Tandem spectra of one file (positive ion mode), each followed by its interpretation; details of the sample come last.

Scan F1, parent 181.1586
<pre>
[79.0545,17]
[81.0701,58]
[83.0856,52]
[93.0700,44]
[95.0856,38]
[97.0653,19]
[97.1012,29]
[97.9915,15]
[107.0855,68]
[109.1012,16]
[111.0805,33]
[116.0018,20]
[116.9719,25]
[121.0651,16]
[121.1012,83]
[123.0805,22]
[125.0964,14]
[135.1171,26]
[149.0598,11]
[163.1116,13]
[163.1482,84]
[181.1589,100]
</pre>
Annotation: Ion formula C12H21O+; adduct and structure open. Confidence 1.00. Observed at 9.2 min.
Peaks:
181.1589: C12H21O+ precursor
163.1482: C12H19+
135.1171: C10H15+
125.0964: C8H13O+
123.0805: C8H11O+
121.1012: C9H13+
111.0805: C7H11O+
109.1012: C8H13+
107.0855: C8H11+
97.1012: C7H13+
97.0653: C6H9O+
95.0856: C7H11+
93.0700: C7H9+
83.0856: C6H11+
81.0701: C6H9+
79.0545: C6H7+

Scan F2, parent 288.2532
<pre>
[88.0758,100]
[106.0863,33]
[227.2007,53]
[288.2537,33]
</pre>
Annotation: [M+H]+, C16H33NO3, CCCCCCCCCCCC(=O)N(CCO)CCO, Lauryl diethanolamide [level 2] Chain, branch and double-bond positions are not determined. (Lipids and lipid-like molecules / Fatty Acyls). Observed at 9.2 min.
Peaks:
288.2537: C16H34NO3+ precursor
227.2007: C14H27O2+
106.0863: C4H12NO2+
88.0758: C4H10NO+

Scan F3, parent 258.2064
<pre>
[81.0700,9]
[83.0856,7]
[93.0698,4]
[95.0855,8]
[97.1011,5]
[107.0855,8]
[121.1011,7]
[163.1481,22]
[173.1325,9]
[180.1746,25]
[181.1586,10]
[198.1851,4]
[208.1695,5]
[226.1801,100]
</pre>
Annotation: C14H28NO3+; most likely C14H27NO3 as [M+H]+. No structure assigned. Class: Fatty Acyls. Confidence 0.99. Observed at 9.2 min.
Chance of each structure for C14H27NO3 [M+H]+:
COC(=O)CCCCCCCCCCCC(N)=O (in silico) (0.09)
14-amino-14-oxotetradecanoic acid, NC(=O)CCCCCCCCCCCCC(=O)O (in silico) (0.03)
not listed (0.88)
Peaks:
226.1801: C13H24NO2+
208.1695: C13H22NO+
198.1851: C12H24NO+
181.1586: C12H21O+
180.1746: C12H22N+
173.1325: C13H17+
163.1481: C12H19+
121.1011: C9H13+
107.0855: C8H11+
97.1011: C7H13+
95.0855: C7H11+
83.0856: C6H11+
81.0700: C6H9+

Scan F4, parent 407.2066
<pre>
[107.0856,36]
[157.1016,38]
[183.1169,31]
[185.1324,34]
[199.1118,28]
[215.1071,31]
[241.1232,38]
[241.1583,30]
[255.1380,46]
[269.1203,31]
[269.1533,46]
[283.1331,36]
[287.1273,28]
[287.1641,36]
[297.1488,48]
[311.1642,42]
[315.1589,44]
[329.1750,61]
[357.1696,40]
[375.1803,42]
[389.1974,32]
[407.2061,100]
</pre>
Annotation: C22H31O7+; most likely C22H30O7 as [M+H]+. No structure assigned. Confidence 0.91. Observed at 9.2 min.
Peaks:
407.2061: C22H31O7+ precursor
375.1803: C21H27O6+
357.1696: C21H25O5+
329.1750: C20H25O4+
315.1589: C19H23O4+
311.1642: C20H23O3+
297.1488: C19H21O3+
287.1641: C18H23O3+
287.1273: C17H19O4+
269.1533: C18H21O2+
255.1380: C17H19O2+
241.1583: C17H21O+
241.1232: C16H17O2+
215.1071: C14H15O2+
199.1118: C14H15O+
185.1324: C14H17+
183.1169: C14H15+
157.1016: C12H13+
107.0856: C8H11+

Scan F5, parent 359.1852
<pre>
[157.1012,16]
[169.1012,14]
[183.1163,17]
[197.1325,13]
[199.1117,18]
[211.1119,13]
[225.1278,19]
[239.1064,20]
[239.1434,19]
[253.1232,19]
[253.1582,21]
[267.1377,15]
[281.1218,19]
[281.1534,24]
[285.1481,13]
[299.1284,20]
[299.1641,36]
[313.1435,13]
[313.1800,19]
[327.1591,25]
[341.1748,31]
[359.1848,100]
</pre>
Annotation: Ion formula C21H27O5+; adduct and structure open. Confidence 1.00. Observed at 9.2 min.
Peaks:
359.1848: C21H27O5+ precursor
341.1748: C21H25O4+
327.1591: C20H23O4+
313.1800: C20H25O3+
313.1435: C19H21O4+
299.1641: C19H23O3+
299.1284: C18H19O4+
285.1481: C18H21O3+
281.1534: C19H21O2+
267.1377: C18H19O2+
253.1582: C18H21O+
253.1232: C17H17O2+
239.1434: C17H19O+
239.1064: C16H15O2+
225.1278: C16H17O+
211.1119: C15H15O+
199.1117: C14H15O+
197.1325: C15H17+
183.1163: C14H15+
169.1012: C13H13+
157.1012: C12H13+

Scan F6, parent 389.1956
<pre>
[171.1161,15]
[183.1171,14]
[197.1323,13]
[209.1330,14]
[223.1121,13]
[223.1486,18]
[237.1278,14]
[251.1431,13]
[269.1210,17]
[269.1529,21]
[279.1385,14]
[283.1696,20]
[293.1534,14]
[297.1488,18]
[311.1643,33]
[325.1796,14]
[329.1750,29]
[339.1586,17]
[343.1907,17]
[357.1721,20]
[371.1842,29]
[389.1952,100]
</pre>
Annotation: Ion formula C22H29O6+; adduct and structure open. Confidence 1.00. May be an in-source fragment of F4. Observed at 9.2 min.
Peaks:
389.1952: C22H29O6+ precursor
371.1842: C22H27O5+
343.1907: C21H27O4+
339.1586: C21H23O4+
329.1750: C20H25O4+
325.1796: C21H25O3+
311.1643: C20H23O3+
297.1488: C19H21O3+
293.1534: C20H21O2+
283.1696: C19H23O2+
279.1385: C19H19O2+
269.1529: C18H21O2+
251.1431: C18H19O+
237.1278: C17H17O+
223.1486: C17H19+
223.1121: C16H15O+
209.1330: C16H17+
197.1323: C15H17+
183.1171: C14H15+
171.1161: C13H15+

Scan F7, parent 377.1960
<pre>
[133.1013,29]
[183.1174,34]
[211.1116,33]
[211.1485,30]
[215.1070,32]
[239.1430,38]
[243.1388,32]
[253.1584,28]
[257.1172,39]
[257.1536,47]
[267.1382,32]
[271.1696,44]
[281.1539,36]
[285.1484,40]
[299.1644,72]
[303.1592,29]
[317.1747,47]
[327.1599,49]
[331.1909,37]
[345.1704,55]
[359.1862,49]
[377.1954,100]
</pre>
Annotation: C21H29O6+; most likely C21H28O6 as [M+H]+. No structure assigned. Confidence 0.89. Observed at 9.2 min.
Peaks:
377.1954: C21H29O6+ precursor
359.1862: C21H27O5+
345.1704: C20H25O5+
331.1909: C20H27O4+
327.1599: C20H23O4+
317.1747: C19H25O4+
303.1592: C18H23O4+
299.1644: C19H23O3+
285.1484: C18H21O3+
281.1539: C19H21O2+
271.1696: C18H23O2+
267.1382: C18H19O2+
257.1536: C17H21O2+
257.1172: C16H17O3+
253.1584: C18H21O+
243.1388: C16H19O2+
239.1430: C17H19O+
215.1070: C14H15O2+
211.1485: C16H19+
211.1116: C15H15O+
183.1174: C14H15+
133.1013: C10H13+

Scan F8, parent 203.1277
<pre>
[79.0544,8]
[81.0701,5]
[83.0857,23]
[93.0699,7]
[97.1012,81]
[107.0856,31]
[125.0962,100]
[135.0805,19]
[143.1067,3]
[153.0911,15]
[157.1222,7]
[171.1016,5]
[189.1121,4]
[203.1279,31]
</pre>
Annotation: Ion formula C10H19O4+; adduct and structure open. Possibly formed in the source. Confidence 1.00. Observed at 9.3 min.
Peaks:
203.1279: C10H19O4+ precursor
171.1016: C9H15O3+
157.1222: C9H17O2+
153.0911: C9H13O2+
135.0805: C9H11O+
125.0962: C8H13O+
107.0856: C8H11+
97.1012: C7H13+
93.0699: C7H9+
83.0857: C6H11+
81.0701: C6H9+
79.0544: C6H7+

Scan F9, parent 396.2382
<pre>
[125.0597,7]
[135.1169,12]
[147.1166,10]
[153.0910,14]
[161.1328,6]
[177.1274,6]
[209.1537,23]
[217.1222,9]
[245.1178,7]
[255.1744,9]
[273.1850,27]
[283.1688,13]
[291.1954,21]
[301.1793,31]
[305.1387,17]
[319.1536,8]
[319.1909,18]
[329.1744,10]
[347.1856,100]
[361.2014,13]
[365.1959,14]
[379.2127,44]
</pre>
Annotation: C21H34NO6+; most likely C21H30O6 as [M+NH4]+. No structure assigned. Confidence 0.99. Observed at 9.3 min.
Peaks:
379.2127: C21H31O6+
365.1959: C20H29O6+
361.2014: C21H29O5+
347.1856: C20H27O5+
329.1744: C20H25O4+
319.1909: C19H27O4+
319.1536: C18H23O5+
301.1793: C19H25O3+
291.1954: C18H27O3+
283.1688: C19H23O2+
273.1850: C18H25O2+
255.1744: C18H23O+
217.1222: C14H17O2+
209.1537: C13H21O2+
177.1274: C12H17O+
161.1328: C12H17+
153.0910: C9H13O2+
147.1166: C11H15+
135.1169: C10H15+
125.0597: C7H9O2+

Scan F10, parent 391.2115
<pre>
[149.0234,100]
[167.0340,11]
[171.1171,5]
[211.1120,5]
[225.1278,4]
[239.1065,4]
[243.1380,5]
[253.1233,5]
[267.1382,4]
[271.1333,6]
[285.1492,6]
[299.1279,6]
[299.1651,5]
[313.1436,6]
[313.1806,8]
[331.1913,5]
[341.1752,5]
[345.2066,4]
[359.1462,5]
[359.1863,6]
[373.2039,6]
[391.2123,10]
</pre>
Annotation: Ion formula C22H31O6+; adduct and structure open. Confidence 1.00. Observed at 9.3 min.
Peaks:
391.2123: C22H31O6+ precursor
359.1863: C21H27O5+
345.2066: C21H29O4+
341.1752: C21H25O4+
331.1913: C20H27O4+
313.1806: C20H25O3+
313.1436: C19H21O4+
299.1651: C19H23O3+
285.1492: C18H21O3+
271.1333: C17H19O3+
243.1380: C16H19O2+
225.1278: C16H17O+
211.1120: C15H15O+
171.1171: C13H15+
167.0340: C8H7O4+
149.0234: C8H5O3+

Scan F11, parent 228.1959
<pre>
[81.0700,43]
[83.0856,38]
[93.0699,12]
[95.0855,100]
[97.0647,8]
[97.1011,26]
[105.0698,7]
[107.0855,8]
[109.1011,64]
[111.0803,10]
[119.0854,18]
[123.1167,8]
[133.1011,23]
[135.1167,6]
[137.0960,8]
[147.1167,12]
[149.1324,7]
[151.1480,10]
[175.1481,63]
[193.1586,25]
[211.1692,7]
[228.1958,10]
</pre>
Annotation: Ion formula C13H26NO2+; adduct and structure open. Class: Fatty Acyls. Confidence 1.00. Observed at 9.4 min.
Peaks:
228.1958: C13H26NO2+ precursor
211.1692: C13H23O2+
193.1586: C13H21O+
175.1481: C13H19+
151.1480: C11H19+
149.1324: C11H17+
147.1167: C11H15+
135.1167: C10H15+
133.1011: C10H13+
123.1167: C9H15+
119.0854: C9H11+
111.0803: C7H11O+
109.1011: C8H13+
107.0855: C8H11+
105.0698: C8H9+
97.1011: C7H13+
97.0647: C6H9O+
95.0855: C7H11+
93.0699: C7H9+
83.0856: C6H11+
81.0700: C6H9+

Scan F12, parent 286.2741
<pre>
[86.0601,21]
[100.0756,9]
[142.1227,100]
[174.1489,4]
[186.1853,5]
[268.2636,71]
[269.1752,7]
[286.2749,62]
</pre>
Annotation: Ion formula C17H36NO2+; adduct and structure open. Confidence 0.99. Observed at 9.4 min.
Peaks:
286.2749: C17H36NO2+ precursor
268.2636: C17H34NO+
186.1853: C11H24NO+
174.1489: C9H20NO2+
142.1227: C8H16NO+
100.0756: C5H10NO+
86.0601: C4H8NO+

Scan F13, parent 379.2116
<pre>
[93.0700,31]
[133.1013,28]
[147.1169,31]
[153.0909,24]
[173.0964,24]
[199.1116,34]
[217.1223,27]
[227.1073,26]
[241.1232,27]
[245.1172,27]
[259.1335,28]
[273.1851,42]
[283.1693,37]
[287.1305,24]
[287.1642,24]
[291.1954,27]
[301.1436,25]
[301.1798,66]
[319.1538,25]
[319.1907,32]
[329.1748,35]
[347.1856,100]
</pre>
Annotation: Ion formula C21H31O6+; adduct and structure open. Confidence 1.00. Observed at 9.4 min.
Peaks:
347.1856: C20H27O5+
329.1748: C20H25O4+
319.1907: C19H27O4+
319.1538: C18H23O5+
301.1798: C19H25O3+
301.1436: C18H21O4+
291.1954: C18H27O3+
287.1642: C18H23O3+
283.1693: C19H23O2+
273.1851: C18H25O2+
259.1335: C16H19O3+
245.1172: C15H17O3+
217.1223: C14H17O2+
199.1116: C14H15O+
173.0964: C12H13O+
153.0909: C9H13O2+
147.1169: C11H15+
133.1013: C10H13+
93.0700: C7H9+

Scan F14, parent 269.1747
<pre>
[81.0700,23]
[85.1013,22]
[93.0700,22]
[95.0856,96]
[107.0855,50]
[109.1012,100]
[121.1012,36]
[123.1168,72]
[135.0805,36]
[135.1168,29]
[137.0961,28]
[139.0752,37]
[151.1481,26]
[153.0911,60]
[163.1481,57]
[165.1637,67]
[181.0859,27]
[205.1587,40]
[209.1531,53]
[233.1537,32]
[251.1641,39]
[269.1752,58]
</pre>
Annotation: Ion formula C15H25O4+; adduct and structure open. Confidence 1.00. Observed at 9.4 min.
Peaks:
269.1752: C15H25O4+ precursor
251.1641: C15H23O3+
233.1537: C15H21O2+
209.1531: C13H21O2+
205.1587: C14H21O+
181.0859: C10H13O3+
165.1637: C12H21+
163.1481: C12H19+
153.0911: C9H13O2+
151.1481: C11H19+
139.0752: C8H11O2+
137.0961: C9H13O+
135.1168: C10H15+
135.0805: C9H11O+
123.1168: C9H15+
121.1012: C9H13+
109.1012: C8H13+
107.0855: C8H11+
95.0856: C7H11+
93.0700: C7H9+
85.1013: C6H13+
81.0700: C6H9+

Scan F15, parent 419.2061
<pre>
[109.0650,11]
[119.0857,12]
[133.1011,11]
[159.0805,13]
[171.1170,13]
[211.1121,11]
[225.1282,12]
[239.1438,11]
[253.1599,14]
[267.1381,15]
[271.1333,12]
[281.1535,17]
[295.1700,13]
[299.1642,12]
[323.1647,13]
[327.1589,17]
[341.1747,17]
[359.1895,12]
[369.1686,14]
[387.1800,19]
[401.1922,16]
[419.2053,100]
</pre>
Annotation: Ion formula C23H31O7+; adduct and structure open. Confidence 1.00. Observed at 9.4 min.
Peaks:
419.2053: C23H31O7+ precursor
387.1800: C22H27O6+
369.1686: C22H25O5+
341.1747: C21H25O4+
327.1589: C20H23O4+
323.1647: C21H23O3+
299.1642: C19H23O3+
295.1700: C20H23O2+
281.1535: C19H21O2+
271.1333: C17H19O3+
267.1381: C18H19O2+
239.1438: C17H19O+
225.1282: C16H17O+
211.1121: C15H15O+
171.1170: C13H15+
159.0805: C11H11O+
133.1011: C10H13+
119.0857: C9H11+
109.0650: C7H9O+

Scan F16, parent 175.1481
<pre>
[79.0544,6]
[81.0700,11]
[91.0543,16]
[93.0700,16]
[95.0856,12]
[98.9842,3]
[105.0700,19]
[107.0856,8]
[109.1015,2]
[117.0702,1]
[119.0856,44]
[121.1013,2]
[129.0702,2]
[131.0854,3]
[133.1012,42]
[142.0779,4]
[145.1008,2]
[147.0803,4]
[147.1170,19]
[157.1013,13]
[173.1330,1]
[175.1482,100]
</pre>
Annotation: Ion formula C13H19+; adduct and structure open. Possibly formed in the source. Confidence 1.00. Observed at 9.4 min.
Peaks:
175.1482: C13H19+ precursor
147.1170: C11H15+
133.1012: C10H13+
131.0854: C10H11+
121.1013: C9H13+
119.0856: C9H11+
109.1015: C8H13+
107.0856: C8H11+
105.0700: C8H9+
95.0856: C7H11+
93.0700: C7H9+
91.0543: C7H7+
81.0700: C6H9+
79.0544: C6H7+

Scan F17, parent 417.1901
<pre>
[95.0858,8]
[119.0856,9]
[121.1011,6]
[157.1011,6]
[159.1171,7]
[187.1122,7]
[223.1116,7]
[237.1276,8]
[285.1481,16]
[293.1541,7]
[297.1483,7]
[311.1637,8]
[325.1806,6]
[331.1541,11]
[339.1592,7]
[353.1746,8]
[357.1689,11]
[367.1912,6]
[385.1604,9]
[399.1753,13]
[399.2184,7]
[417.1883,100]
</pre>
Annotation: Ion formula C23H29O7+; adduct and structure open. Confidence 0.99. Observed at 9.4 min.
Peaks:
417.1883: C23H29O7+ precursor
357.1689: C21H25O5+
353.1746: C22H25O4+
339.1592: C21H23O4+
331.1541: C19H23O5+
325.1806: C21H25O3+
311.1637: C20H23O3+
297.1483: C19H21O3+
293.1541: C20H21O2+
285.1481: C18H21O3+
237.1276: C17H17O+
223.1116: C16H15O+
187.1122: C13H15O+
159.1171: C12H15+
157.1011: C12H13+
121.1011: C9H13+
119.0856: C9H11+
95.0858: C7H11+

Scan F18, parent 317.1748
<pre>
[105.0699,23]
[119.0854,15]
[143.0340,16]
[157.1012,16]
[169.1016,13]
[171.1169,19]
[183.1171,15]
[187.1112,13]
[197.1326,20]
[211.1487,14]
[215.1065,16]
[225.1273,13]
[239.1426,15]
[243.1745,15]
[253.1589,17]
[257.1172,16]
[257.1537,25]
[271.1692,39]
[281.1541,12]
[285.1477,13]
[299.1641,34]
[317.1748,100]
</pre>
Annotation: Ion formula C19H25O4+; adduct and structure open. Confidence 1.00. Observed at 9.5 min.
Peaks:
317.1748: C19H25O4+ precursor
299.1641: C19H23O3+
285.1477: C18H21O3+
281.1541: C19H21O2+
271.1692: C18H23O2+
257.1537: C17H21O2+
257.1172: C16H17O3+
253.1589: C18H21O+
243.1745: C17H23O+
239.1426: C17H19O+
225.1273: C16H17O+
215.1065: C14H15O2+
211.1487: C16H19+
197.1326: C15H17+
187.1112: C13H15O+
183.1171: C14H15+
171.1169: C13H15+
169.1016: C13H13+
157.1012: C12H13+
143.0340: C6H7O4+
119.0854: C9H11+
105.0699: C8H9+

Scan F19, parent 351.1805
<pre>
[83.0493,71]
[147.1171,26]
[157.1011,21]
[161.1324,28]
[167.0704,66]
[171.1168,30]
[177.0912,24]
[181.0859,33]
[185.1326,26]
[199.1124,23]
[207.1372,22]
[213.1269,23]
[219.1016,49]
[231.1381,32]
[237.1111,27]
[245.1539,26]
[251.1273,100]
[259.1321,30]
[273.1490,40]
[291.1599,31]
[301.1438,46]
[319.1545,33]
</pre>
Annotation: Ion formula C19H27O6+; adduct and structure open. Confidence 0.97. Observed at 9.6 min.
Peaks:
319.1545: C18H23O5+
301.1438: C18H21O4+
291.1599: C17H23O4+
273.1490: C17H21O3+
259.1321: C16H19O3+
251.1273: C14H19O4+
245.1539: C16H21O2+
231.1381: C15H19O2+
219.1016: C13H15O3+
213.1269: C15H17O+
207.1372: C13H19O2+
199.1124: C14H15O+
185.1326: C14H17+
181.0859: C10H13O3+
177.0912: C11H13O2+
171.1168: C13H15+
167.0704: C9H11O3+
161.1324: C12H17+
157.1011: C12H13+
147.1171: C11H15+
83.0493: C5H7O+

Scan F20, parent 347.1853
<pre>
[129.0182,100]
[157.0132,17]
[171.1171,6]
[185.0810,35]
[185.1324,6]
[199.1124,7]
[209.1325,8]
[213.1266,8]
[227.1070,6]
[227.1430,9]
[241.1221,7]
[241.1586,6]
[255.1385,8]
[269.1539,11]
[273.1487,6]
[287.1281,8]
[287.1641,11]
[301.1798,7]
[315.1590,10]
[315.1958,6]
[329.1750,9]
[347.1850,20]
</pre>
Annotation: Ion formula C20H27O5+; adduct and structure open. Confidence 0.99. Observed at 9.6 min.
Peaks:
347.1850: C20H27O5+ precursor
329.1750: C20H25O4+
315.1590: C19H23O4+
301.1798: C19H25O3+
287.1641: C18H23O3+
287.1281: C17H19O4+
273.1487: C17H21O3+
269.1539: C18H21O2+
255.1385: C17H19O2+
241.1586: C17H21O+
241.1221: C16H17O2+
227.1430: C16H19O+
227.1070: C15H15O2+
213.1266: C15H17O+
209.1325: C16H17+
199.1124: C14H15O+
185.1324: C14H17+
185.0810: C9H13O4+
171.1171: C13H15+
157.0132: C6H5O5+
129.0182: C5H5O4+

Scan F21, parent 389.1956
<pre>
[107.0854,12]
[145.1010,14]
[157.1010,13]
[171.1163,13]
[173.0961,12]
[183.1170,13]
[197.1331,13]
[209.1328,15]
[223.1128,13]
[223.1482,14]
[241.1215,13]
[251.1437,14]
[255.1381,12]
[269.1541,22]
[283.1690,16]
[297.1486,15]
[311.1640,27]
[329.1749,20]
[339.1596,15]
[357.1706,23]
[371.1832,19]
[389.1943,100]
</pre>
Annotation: Ion formula C22H29O6+; adduct and structure open. Confidence 1.00. Observed at 9.6 min.
Peaks:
389.1943: C22H29O6+ precursor
357.1706: C21H25O5+
339.1596: C21H23O4+
329.1749: C20H25O4+
311.1640: C20H23O3+
297.1486: C19H21O3+
283.1690: C19H23O2+
269.1541: C18H21O2+
255.1381: C17H19O2+
251.1437: C18H19O+
241.1215: C16H17O2+
223.1482: C17H19+
209.1328: C16H17+
197.1331: C15H17+
183.1170: C14H15+
173.0961: C12H13O+
171.1163: C13H15+
157.1010: C12H13+
145.1010: C11H13+
107.0854: C8H11+

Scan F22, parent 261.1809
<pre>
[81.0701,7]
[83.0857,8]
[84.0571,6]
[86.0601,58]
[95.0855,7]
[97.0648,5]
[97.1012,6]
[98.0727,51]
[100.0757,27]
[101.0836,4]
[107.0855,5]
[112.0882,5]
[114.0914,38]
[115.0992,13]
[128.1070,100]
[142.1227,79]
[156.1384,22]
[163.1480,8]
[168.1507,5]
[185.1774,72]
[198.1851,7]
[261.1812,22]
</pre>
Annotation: C12H25N2O4+; most likely C12H24N2O4 as [M+H]+. No structure assigned. Confidence 0.91. Observed at 9.7 min.
Peaks:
261.1812: C12H25N2O4+ precursor
156.1384: C9H18NO+
142.1227: C8H16NO+
128.1070: C7H14NO+
114.0914: C6H12NO+
107.0855: C8H11+
100.0757: C5H10NO+
97.1012: C7H13+
97.0648: C6H9O+
95.0855: C7H11+
86.0601: C4H8NO+
83.0857: C6H11+
81.0701: C6H9+

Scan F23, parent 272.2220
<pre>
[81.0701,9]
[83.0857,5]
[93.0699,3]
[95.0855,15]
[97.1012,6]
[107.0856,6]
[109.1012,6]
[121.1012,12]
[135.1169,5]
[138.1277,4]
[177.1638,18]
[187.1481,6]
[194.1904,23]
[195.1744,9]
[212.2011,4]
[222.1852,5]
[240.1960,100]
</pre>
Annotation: Ion formula C15H30NO3+; adduct and structure open. Confidence 1.00. Observed at 9.7 min.
Peaks:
240.1960: C14H26NO2+
222.1852: C14H24NO+
195.1744: C13H23O+
194.1904: C13H24N+
187.1481: C14H19+
177.1638: C13H21+
138.1277: C9H16N+
135.1169: C10H15+
121.1012: C9H13+
109.1012: C8H13+
107.0856: C8H11+
97.1012: C7H13+
95.0855: C7H11+
83.0857: C6H11+
81.0701: C6H9+

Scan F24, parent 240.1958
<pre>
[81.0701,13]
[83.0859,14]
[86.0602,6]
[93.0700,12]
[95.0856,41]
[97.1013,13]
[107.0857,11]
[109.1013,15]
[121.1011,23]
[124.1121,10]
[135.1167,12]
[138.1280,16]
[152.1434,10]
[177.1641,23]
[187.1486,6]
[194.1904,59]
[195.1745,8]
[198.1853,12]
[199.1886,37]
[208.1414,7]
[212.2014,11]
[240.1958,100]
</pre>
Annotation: Ion formula C14H26NO2+; adduct and structure open. Confidence 1.00. Observed at 9.7 min.
Peaks:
240.1958: C14H26NO2+ precursor
212.2014: C13H26NO+
198.1853: C12H24NO+
195.1745: C13H23O+
194.1904: C13H24N+
187.1486: C14H19+
177.1641: C13H21+
152.1434: C10H18N+
138.1280: C9H16N+
135.1167: C10H15+
124.1121: C8H14N+
121.1011: C9H13+
109.1013: C8H13+
107.0857: C8H11+
97.1013: C7H13+
95.0856: C7H11+
93.0700: C7H9+
86.0602: C4H8NO+
83.0859: C6H11+
81.0701: C6H9+

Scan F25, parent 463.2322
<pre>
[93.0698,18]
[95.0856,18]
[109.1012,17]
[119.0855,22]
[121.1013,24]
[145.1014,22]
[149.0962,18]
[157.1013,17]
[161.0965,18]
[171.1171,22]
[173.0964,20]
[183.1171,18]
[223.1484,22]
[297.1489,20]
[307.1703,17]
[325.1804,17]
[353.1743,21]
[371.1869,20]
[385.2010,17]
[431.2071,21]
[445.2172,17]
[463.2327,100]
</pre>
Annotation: Ion formula C25H35O8+; adduct and structure open. Confidence 0.99. Observed at 9.7 min.
Peaks:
463.2327: C25H35O8+ precursor
431.2071: C24H31O7+
385.2010: C23H29O5+
353.1743: C22H25O4+
325.1804: C21H25O3+
297.1489: C19H21O3+
223.1484: C17H19+
183.1171: C14H15+
173.0964: C12H13O+
171.1171: C13H15+
161.0965: C11H13O+
157.1013: C12H13+
149.0962: C10H13O+
145.1014: C11H13+
121.1013: C9H13+
119.0855: C9H11+
109.1012: C8H13+
95.0856: C7H11+
93.0698: C7H9+

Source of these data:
Source given for the study: environmental samples
Mass spectrometer: Q Exactive
Sample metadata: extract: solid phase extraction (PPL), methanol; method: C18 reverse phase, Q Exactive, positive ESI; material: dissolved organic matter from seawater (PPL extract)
Title: Lab ETNP 2017 and 2018
Tags: DOM, marine metabolomes
